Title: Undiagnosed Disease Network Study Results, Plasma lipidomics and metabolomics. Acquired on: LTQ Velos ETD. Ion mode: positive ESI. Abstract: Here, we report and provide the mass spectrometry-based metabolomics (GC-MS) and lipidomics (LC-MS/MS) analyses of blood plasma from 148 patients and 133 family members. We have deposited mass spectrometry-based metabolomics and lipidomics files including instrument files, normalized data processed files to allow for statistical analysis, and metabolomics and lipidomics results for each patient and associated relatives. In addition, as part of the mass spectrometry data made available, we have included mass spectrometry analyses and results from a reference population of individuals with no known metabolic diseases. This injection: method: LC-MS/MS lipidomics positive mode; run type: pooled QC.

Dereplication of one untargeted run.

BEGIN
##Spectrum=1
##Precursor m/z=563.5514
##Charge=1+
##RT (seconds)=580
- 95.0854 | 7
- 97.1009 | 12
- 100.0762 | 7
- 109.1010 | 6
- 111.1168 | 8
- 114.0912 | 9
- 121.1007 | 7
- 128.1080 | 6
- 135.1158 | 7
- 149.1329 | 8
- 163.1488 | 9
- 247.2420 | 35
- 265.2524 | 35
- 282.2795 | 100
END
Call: The ion is C36H71N2O2+. Likely class: Fatty Acyls.

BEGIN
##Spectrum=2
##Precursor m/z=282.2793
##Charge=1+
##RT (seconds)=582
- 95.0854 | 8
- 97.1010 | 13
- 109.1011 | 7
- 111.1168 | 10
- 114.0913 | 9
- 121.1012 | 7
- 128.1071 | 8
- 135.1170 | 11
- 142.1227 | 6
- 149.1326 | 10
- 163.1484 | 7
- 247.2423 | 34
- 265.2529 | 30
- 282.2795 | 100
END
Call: The ion is C18H36NO+. Likely class: Fatty Acyls.

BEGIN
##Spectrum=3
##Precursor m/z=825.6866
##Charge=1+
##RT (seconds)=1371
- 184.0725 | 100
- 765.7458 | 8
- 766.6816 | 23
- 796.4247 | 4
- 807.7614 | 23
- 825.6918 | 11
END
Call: Formula only (level 4): ion C48H94N2O6P+; adduct uncertain.

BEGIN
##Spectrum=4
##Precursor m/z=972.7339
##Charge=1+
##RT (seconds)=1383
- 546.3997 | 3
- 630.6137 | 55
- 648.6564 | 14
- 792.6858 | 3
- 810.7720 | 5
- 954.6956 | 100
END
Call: The ion is C54H102NO13+. Likely class: Sphingolipids.

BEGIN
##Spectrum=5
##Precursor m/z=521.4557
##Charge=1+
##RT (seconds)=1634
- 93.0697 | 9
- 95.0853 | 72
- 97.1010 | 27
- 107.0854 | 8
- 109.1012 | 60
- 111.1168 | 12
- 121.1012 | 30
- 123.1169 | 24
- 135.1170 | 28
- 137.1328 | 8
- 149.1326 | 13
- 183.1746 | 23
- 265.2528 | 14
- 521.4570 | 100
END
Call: Likely formula C33H62O5 ([M+H-H2O]+, ion C33H61O4+). Likely class: Glycerolipids.

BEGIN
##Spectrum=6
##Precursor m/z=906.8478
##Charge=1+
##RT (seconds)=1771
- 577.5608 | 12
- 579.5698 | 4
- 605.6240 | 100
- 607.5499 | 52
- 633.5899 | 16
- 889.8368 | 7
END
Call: Likely formula C57H108O6 ([M+NH4]+, ion C57H112NO6+). Likely class: Glycerolipids.
